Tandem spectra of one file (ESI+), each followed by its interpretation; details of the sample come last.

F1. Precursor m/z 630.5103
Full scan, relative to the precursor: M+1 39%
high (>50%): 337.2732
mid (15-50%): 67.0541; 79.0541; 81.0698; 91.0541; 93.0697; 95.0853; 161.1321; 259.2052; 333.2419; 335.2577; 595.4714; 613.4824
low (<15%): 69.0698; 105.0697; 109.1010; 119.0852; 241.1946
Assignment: Level 3: DG 36:6 | C39H64O5 | [M+NH4]+. Observed at 501 s. CE 32.
Fragment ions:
  m/z 613.4824 C39H65O5+ (loss of NH3)
  m/z 595.4714 C39H63O4+ (loss of H2O + NH3)
  m/z 337.2732 C21H37O3+
  m/z 335.2577 C21H35O3+
  m/z 333.2419 C21H33O3+
  m/z 259.2052 C18H27O+
  m/z 241.1946 C18H25+
  m/z 161.1321 C12H17+
  m/z 119.0852 C9H11+
  m/z 109.1010 C8H13+
  m/z 105.0697 C8H9+
  m/z 95.0853 C7H11+
  m/z 93.0697 C7H9+
  m/z 91.0541 C7H7+
  m/z 81.0698 C6H9+
  m/z 79.0541 C6H7+
  m/z 69.0698 C5H9+
  m/z 67.0541 C5H7+

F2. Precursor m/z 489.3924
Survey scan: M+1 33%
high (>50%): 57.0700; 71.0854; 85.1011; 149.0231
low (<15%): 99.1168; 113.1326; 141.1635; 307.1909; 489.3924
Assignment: Ion formula C31H53O4+; adduct and structure open. Class: Benzene and substituted derivatives. Confidence 0.99. Observed at 502 s. CE 32.
Fragment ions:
  m/z 489.3924 C31H53O4+ (precursor)
  m/z 307.1909 C18H27O4+
  m/z 149.0231 C8H5O3+
  m/z 141.1635 C10H21+
  m/z 113.1326 C8H17+
  m/z 99.1168 C7H15+
  m/z 85.1011 C6H13+
  m/z 71.0854 C5H11+
  m/z 57.0700 C4H9+

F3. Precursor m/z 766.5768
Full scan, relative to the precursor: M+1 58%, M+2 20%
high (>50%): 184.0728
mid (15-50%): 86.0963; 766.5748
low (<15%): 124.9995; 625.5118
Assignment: Lipid: PC O-36:5 (C44H80NO7P, [M+H]+). Only the total of carbons and double bonds is known. Observed at 503 s. CE 32.
Fragment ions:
  m/z 766.5748 C44H81NO7P+ (precursor)
  m/z 184.0728 C5H15NO4P+
  m/z 124.9995 C2H6O4P+
  m/z 86.0963 C5H12N+

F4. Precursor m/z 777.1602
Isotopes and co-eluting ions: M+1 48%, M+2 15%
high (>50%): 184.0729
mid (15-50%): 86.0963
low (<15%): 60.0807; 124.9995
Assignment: Unknown. Observed at 504 s. CE 32.

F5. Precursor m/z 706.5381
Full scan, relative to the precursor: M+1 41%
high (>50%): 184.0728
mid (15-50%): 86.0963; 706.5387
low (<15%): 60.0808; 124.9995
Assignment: Lipid: PC 30:0 (C38H76NO8P, [M+H]+). Observed at 505 s. CE 32.
Fragment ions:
  m/z 706.5387 C38H77NO8P+ (precursor)
  m/z 184.0728 C5H15NO4P+
  m/z 124.9995 C2H6O4P+
  m/z 86.0963 C5H12N+
  m/z 60.0808 C3H10N+

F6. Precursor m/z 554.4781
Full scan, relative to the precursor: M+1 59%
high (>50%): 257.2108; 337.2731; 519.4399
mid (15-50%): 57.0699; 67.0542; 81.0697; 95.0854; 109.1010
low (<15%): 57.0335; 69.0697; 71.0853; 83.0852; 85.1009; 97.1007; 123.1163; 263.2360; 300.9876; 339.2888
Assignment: Head-group and chain ions give diacylglycerol: DG 12:0_18:2, C33H60O5, [M+NH4]+. Observed at 506 s. CE 32.
Fragment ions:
  m/z 519.4399 C33H59O4+ (loss of H2O + NH3)
  m/z 339.2888 C21H39O3+
  m/z 337.2731 C21H37O3+
  m/z 263.2360 C18H31O+
  m/z 257.2108 C15H29O3+
  m/z 109.1010 C8H13+
  m/z 97.1007 C7H13+
  m/z 95.0854 C7H11+
  m/z 85.1009 C6H13+
  m/z 83.0852 C6H11+
  m/z 81.0697 C6H9+
  m/z 71.0853 C5H11+
  m/z 69.0697 C5H9+
  m/z 67.0542 C5H7+
  m/z 57.0699 C4H9+
  m/z 57.0335 C3H5O+

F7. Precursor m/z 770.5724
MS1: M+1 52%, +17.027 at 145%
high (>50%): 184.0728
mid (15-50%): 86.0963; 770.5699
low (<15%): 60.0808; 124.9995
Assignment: Ion formula C43H81NO8P+; adduct and structure open. Confidence 1.00. Observed at 507 s. CE 32.
Fragment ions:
  m/z 770.5699 C43H81NO8P+ (precursor)
  m/z 184.0728 C5H15NO4P+
  m/z 124.9995 C2H6O4P+
  m/z 86.0963 C5H12N+
  m/z 60.0808 C3H10N+

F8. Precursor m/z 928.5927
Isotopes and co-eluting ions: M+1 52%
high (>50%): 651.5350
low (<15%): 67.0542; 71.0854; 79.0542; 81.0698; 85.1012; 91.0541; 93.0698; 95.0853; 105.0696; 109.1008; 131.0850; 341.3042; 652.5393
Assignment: Level 3: PI 40:6 | C49H83O13P | [M+NH4]+. Observed at 507 s. CE 32.
Fragment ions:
  m/z 341.3042 C21H41O3+
  m/z 131.0850 C10H11+
  m/z 109.1008 C8H13+
  m/z 105.0696 C8H9+
  m/z 95.0853 C7H11+
  m/z 93.0698 C7H9+
  m/z 91.0541 C7H7+
  m/z 85.1012 C6H13+
  m/z 81.0698 C6H9+
  m/z 79.0542 C6H7+
  m/z 71.0854 C5H11+
  m/z 67.0542 C5H7+

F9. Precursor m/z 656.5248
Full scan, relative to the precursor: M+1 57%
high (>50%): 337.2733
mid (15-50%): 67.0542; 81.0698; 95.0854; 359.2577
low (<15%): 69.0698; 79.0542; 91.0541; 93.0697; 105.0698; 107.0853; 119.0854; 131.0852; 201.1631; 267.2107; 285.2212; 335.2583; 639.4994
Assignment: Lipid: DG 18:2_20:5 (C41H66O5, [M+NH4]+). Observed at 507 s. CE 32.
Fragment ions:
  m/z 639.4994 C41H67O5+ (loss of NH3)
  m/z 359.2577 C23H35O3+
  m/z 337.2733 C21H37O3+
  m/z 335.2583 C21H35O3+
  m/z 285.2212 C20H29O+
  m/z 267.2107 C20H27+
  m/z 201.1631 C15H21+
  m/z 131.0852 C10H11+
  m/z 119.0854 C9H11+
  m/z 107.0853 C8H11+
  m/z 105.0698 C8H9+
  m/z 95.0854 C7H11+
  m/z 93.0697 C7H9+
  m/z 91.0541 C7H7+
  m/z 81.0698 C6H9+
  m/z 79.0542 C6H7+
  m/z 69.0698 C5H9+
  m/z 67.0542 C5H7+

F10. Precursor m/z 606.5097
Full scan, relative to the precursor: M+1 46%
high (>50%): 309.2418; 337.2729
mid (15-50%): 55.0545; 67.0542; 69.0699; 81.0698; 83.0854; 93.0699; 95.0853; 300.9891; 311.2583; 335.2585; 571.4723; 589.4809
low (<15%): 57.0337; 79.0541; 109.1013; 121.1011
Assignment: Lipid: DG 34:4 (C37H64O5, [M+NH4]+). Observed at 510 s. CE 32.
Fragment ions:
  m/z 589.4809 C37H65O5+ (loss of NH3)
  m/z 571.4723 C37H63O4+ (loss of H2O + NH3)
  m/z 337.2729 C21H37O3+
  m/z 335.2585 C21H35O3+
  m/z 311.2583 C19H35O3+
  m/z 309.2418 C19H33O3+
  m/z 109.1013 C8H13+
  m/z 95.0853 C7H11+
  m/z 93.0699 C7H9+
  m/z 83.0854 C6H11+
  m/z 81.0698 C6H9+
  m/z 79.0541 C6H7+
  m/z 69.0699 C5H9+
  m/z 67.0542 C5H7+
  m/z 57.0337 C3H5O+
  m/z 55.0545 C4H7+

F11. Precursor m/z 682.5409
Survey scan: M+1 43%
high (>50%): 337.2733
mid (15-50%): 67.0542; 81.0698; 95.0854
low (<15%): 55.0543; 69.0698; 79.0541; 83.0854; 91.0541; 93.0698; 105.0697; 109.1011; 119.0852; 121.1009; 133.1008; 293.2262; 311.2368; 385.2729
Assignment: Lipid: DG 18:2_22:6 (C43H68O5, [M+NH4]+). Observed at 511 s. CE 32.
Fragment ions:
  m/z 385.2729 C25H37O3+
  m/z 337.2733 C21H37O3+
  m/z 311.2368 C22H31O+
  m/z 293.2262 C22H29+
  m/z 133.1008 C10H13+
  m/z 119.0852 C9H11+
  m/z 109.1011 C8H13+
  m/z 105.0697 C8H9+
  m/z 95.0854 C7H11+
  m/z 93.0698 C7H9+
  m/z 91.0541 C7H7+
  m/z 83.0854 C6H11+
  m/z 81.0698 C6H9+
  m/z 79.0541 C6H7+
  m/z 69.0698 C5H9+
  m/z 67.0542 C5H7+
  m/z 55.0543 C4H7+

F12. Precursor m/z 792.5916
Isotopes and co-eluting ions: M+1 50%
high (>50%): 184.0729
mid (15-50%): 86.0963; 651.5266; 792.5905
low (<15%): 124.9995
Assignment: Level 3: PC O-38:6 | C46H82NO7P | [M+H]+. Observed at 511 s. CE 32.
Fragment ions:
  m/z 792.5905 C46H83NO7P+ (precursor)
  m/z 184.0729 C5H15NO4P+
  m/z 124.9995 C2H6O4P+
  m/z 86.0963 C5H12N+

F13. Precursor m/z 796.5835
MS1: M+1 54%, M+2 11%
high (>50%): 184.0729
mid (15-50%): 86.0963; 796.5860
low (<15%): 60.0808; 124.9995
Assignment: Ion formula C45H83NO8P+; adduct and structure open. Confidence 0.94. Observed at 511 s. CE 32.
Fragment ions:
  m/z 796.5860 C45H83NO8P+ (precursor)
  m/z 184.0729 C5H15NO4P+
  m/z 124.9995 C2H6O4P+
  m/z 86.0963 C5H12N+
  m/z 60.0808 C3H10N+

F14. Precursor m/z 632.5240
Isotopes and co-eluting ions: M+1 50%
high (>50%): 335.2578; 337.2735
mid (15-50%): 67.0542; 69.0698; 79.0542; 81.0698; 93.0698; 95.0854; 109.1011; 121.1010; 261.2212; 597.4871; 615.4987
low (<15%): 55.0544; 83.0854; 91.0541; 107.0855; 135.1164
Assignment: [M+NH4]+ of DG 18:2_18:3, C39H66O5 (rule-based lipid annotation). Observed at 512 s. CE 32.
Fragment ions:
  m/z 615.4987 C39H67O5+ (loss of NH3)
  m/z 597.4871 C39H65O4+ (loss of H2O + NH3)
  m/z 337.2735 C21H37O3+
  m/z 335.2578 C21H35O3+
  m/z 261.2212 C18H29O+
  m/z 135.1164 C10H15+
  m/z 109.1011 C8H13+
  m/z 107.0855 C8H11+
  m/z 95.0854 C7H11+
  m/z 93.0698 C7H9+
  m/z 91.0541 C7H7+
  m/z 83.0854 C6H11+
  m/z 81.0698 C6H9+
  m/z 79.0542 C6H7+
  m/z 69.0698 C5H9+
  m/z 67.0542 C5H7+
  m/z 55.0544 C4H7+

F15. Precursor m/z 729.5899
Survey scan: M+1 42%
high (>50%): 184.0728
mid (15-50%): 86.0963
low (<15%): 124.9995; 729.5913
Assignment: Level 3: SM 36:2;O2 | C41H81N2O6P | [M+H]+. Sum composition; the individual chains are not resolved. Observed at 512 s. CE 32.
Fragment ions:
  m/z 729.5913 C41H82N2O6P+ (precursor)
  m/z 184.0728 C5H15NO4P+
  m/z 124.9995 C2H6O4P+
  m/z 86.0963 C5H12N+

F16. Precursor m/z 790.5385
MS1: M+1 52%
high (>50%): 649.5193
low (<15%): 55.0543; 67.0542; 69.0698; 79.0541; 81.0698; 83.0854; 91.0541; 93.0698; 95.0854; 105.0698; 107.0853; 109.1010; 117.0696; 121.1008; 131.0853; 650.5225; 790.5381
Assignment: Lipid: PE 40:7 (C45H76NO8P, [M+H]+). Observed at 513 s. CE 32.
Fragment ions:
  m/z 790.5381 C45H77NO8P+ (precursor)
  m/z 649.5193 C43H69O4+
  m/z 131.0853 C10H11+
  m/z 117.0696 C9H9+
  m/z 109.1010 C8H13+
  m/z 107.0853 C8H11+
  m/z 105.0698 C8H9+
  m/z 95.0854 C7H11+
  m/z 93.0698 C7H9+
  m/z 91.0541 C7H7+
  m/z 83.0854 C6H11+
  m/z 81.0698 C6H9+
  m/z 79.0541 C6H7+
  m/z 69.0698 C5H9+
  m/z 67.0542 C5H7+
  m/z 55.0543 C4H7+

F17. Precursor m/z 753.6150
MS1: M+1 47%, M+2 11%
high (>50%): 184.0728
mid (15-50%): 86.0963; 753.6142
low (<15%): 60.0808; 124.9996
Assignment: Not annotated. Observed at 514 s. CE 32.

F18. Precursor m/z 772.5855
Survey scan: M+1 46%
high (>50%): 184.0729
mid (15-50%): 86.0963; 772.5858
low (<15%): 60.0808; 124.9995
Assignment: Ion formula C43H83NO8P+; adduct and structure open. Confidence 0.99. Observed at 514 s. CE 32.
Fragment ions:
  m/z 772.5858 C43H83NO8P+ (precursor)
  m/z 184.0729 C5H15NO4P+
  m/z 124.9995 C2H6O4P+
  m/z 86.0963 C5H12N+
  m/z 60.0808 C3H10N+

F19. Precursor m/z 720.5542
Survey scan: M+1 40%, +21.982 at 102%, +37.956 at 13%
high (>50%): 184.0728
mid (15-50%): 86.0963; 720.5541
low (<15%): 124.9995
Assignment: PC 31:0, C39H78NO8P, [M+H]+; phosphatidylcholine by its class-specific fragments. Observed at 515 s. CE 32.
Fragment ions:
  m/z 720.5541 C39H79NO8P+ (precursor)
  m/z 184.0728 C5H15NO4P+
  m/z 124.9995 C2H6O4P+
  m/z 86.0963 C5H12N+

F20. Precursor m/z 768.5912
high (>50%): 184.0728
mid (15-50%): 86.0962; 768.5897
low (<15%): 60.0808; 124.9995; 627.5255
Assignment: Ion formula C44H83NO7P+; adduct and structure open. Class: Glycerophospholipids. Confidence 0.96. Observed at 515 s. CE 32.
Fragment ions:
  m/z 768.5897 C44H83NO7P+ (precursor)
  m/z 184.0728 C5H15NO4P+
  m/z 124.9995 C2H6O4P+
  m/z 86.0962 C5H12N+
  m/z 60.0808 C3H10N+

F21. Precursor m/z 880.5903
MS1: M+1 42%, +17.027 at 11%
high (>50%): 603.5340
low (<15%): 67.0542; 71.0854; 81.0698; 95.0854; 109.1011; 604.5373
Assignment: Level 3: PI 36:2 | C45H83O13P | [M+NH4]+. Sum composition; the individual chains are not resolved. Observed at 515 s. CE 32.
Fragment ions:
  m/z 603.5340 C39H71O4+
  m/z 109.1011 C8H13+
  m/z 95.0854 C7H11+
  m/z 81.0698 C6H9+
  m/z 71.0854 C5H11+
  m/z 67.0542 C5H7+

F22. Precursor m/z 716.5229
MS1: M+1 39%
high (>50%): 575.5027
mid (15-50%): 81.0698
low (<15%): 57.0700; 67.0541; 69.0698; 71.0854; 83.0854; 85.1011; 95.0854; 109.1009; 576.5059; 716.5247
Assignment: Lipid: PE 34:2 (C39H74NO8P, [M+H]+). Observed at 515 s. CE 32.
Fragment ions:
  m/z 716.5247 C39H75NO8P+ (precursor)
  m/z 575.5027 C37H67O4+
  m/z 109.1009 C8H13+
  m/z 95.0854 C7H11+
  m/z 85.1011 C6H13+
  m/z 83.0854 C6H11+
  m/z 81.0698 C6H9+
  m/z 71.0854 C5H11+
  m/z 69.0698 C5H9+
  m/z 67.0541 C5H7+
  m/z 57.0700 C4H9+

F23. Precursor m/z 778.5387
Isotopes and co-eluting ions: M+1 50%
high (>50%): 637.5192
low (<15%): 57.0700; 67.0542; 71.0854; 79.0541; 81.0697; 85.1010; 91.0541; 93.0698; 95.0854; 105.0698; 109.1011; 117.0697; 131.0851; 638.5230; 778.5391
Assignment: [M+H]+ of PE 39:6, C44H76NO8P (rule-based lipid annotation). Observed at 516 s. CE 32.
Fragment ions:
  m/z 778.5391 C44H77NO8P+ (precursor)
  m/z 637.5192 C42H69O4+
  m/z 131.0851 C10H11+
  m/z 117.0697 C9H9+
  m/z 109.1011 C8H13+
  m/z 105.0698 C8H9+
  m/z 95.0854 C7H11+
  m/z 93.0698 C7H9+
  m/z 91.0541 C7H7+
  m/z 85.1010 C6H13+
  m/z 81.0697 C6H9+
  m/z 79.0541 C6H7+
  m/z 71.0854 C5H11+
  m/z 67.0542 C5H7+
  m/z 57.0700 C4H9+

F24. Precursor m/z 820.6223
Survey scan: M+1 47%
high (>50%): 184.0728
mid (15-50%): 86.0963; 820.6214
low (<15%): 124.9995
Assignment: Lipid: PC O-40:6 (C48H86NO7P, [M+H]+). Sum composition; the individual chains are not resolved. Observed at 516 s. CE 32.
Fragment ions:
  m/z 820.6214 C48H87NO7P+ (precursor)
  m/z 184.0728 C5H15NO4P+
  m/z 124.9995 C2H6O4P+
  m/z 86.0963 C5H12N+

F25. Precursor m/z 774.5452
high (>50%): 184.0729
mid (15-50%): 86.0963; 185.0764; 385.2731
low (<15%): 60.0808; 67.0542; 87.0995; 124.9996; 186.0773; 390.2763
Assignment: Ion formula C45H77NO7P+; adduct and structure open. Confidence 0.99. Observed at 516 s. CE 32.
Fragment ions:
  m/z 184.0729 C5H15NO4P+
  m/z 124.9996 C2H6O4P+
  m/z 86.0963 C5H12N+
  m/z 67.0542 C5H7+
  m/z 60.0808 C3H10N+

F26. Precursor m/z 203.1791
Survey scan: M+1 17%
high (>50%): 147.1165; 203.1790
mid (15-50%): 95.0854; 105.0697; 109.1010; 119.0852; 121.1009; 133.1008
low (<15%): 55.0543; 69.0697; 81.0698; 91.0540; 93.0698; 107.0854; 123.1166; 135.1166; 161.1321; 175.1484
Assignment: Ion formula C15H23+; adduct and structure open. May be an in-source fragment. Confidence 1.00. Observed at 516 s. CE 32.
Fragment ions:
  m/z 203.1790 C15H23+ (precursor)
  m/z 175.1484 C13H19+ (loss of C2H4)
  m/z 161.1321 C12H17+ (loss of C3H6)
  m/z 147.1165 C11H15+ (loss of C4H8)
  m/z 135.1166 C10H15+ (loss of C5H8)
  m/z 133.1008 C10H13+ (loss of C5H10)
  m/z 119.0852 C9H11+ (loss of C6H12)
  m/z 109.1010 C8H13+ (loss of C7H10)
  m/z 107.0854 C8H11+ (loss of C7H12)
  m/z 105.0697 C8H9+ (loss of C7H14)
  m/z 95.0854 C7H11+
  m/z 93.0698 C7H9+
  m/z 91.0540 C7H7+
  m/z 81.0698 C6H9+
  m/z 69.0697 C5H9+
  m/z 55.0543 C4H7+

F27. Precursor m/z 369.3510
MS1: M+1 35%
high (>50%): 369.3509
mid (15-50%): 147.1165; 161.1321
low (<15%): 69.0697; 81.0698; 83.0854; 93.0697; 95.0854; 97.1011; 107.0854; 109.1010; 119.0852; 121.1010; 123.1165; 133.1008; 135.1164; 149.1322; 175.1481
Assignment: Ion formula C27H45+; adduct and structure open. Class: Steroids and steroid derivatives. Confidence 1.00. Observed at 517 s. CE 32.
Fragment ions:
  m/z 369.3509 C27H45+ (precursor)
  m/z 175.1481 C13H19+
  m/z 161.1321 C12H17+
  m/z 149.1322 C11H17+
  m/z 147.1165 C11H15+
  m/z 135.1164 C10H15+
  m/z 133.1008 C10H13+
  m/z 119.0852 C9H11+
  m/z 109.1010 C8H13+
  m/z 107.0854 C8H11+
  m/z 97.1011 C7H13+
  m/z 95.0854 C7H11+
  m/z 93.0697 C7H9+
  m/z 83.0854 C6H11+
  m/z 81.0698 C6H9+
  m/z 69.0697 C5H9+

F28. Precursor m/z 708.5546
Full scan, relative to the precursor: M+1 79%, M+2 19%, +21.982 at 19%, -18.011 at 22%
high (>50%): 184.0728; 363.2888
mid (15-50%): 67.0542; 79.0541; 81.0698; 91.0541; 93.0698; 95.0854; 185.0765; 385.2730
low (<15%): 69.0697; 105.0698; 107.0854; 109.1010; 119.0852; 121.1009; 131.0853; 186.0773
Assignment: Precursor ion composition C45H74NO5+; no structure assigned. Observed at 517 s. CE 32.
Fragment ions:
  m/z 385.2730 C25H37O3+
  m/z 363.2888 C23H39O3+
  m/z 184.0728 C9H12O4+•
  m/z 131.0853 C10H11+
  m/z 119.0852 C9H11+
  m/z 109.1010 C8H13+
  m/z 107.0854 C8H11+
  m/z 105.0698 C8H9+
  m/z 95.0854 C7H11+
  m/z 93.0698 C7H9+
  m/z 91.0541 C7H7+
  m/z 81.0698 C6H9+
  m/z 79.0541 C6H7+
  m/z 69.0697 C5H9+
  m/z 67.0542 C5H7+

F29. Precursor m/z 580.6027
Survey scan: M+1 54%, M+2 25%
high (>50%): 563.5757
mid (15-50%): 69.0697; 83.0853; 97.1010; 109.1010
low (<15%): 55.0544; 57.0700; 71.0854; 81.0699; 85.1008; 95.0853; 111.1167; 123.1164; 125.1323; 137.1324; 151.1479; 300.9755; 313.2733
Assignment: Ion formula C38H78NO2+; adduct and structure open. Confidence 0.99. Observed at 517 s. CE 32.
Fragment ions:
  m/z 563.5757 C38H75O2+ (loss of NH3)
  m/z 151.1479 C11H19+
  m/z 137.1324 C10H17+
  m/z 125.1323 C9H17+
  m/z 111.1167 C8H15+
  m/z 109.1010 C8H13+
  m/z 97.1010 C7H13+
  m/z 95.0853 C7H11+
  m/z 85.1008 C6H13+
  m/z 83.0853 C6H11+
  m/z 81.0699 C6H9+
  m/z 71.0854 C5H11+
  m/z 69.0697 C5H9+
  m/z 57.0700 C4H9+
  m/z 55.0544 C4H7+

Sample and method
Sample origin: Mus musculus
Mass spectrometer: Thermo Q Exactive HF hybrid Orbitrap
This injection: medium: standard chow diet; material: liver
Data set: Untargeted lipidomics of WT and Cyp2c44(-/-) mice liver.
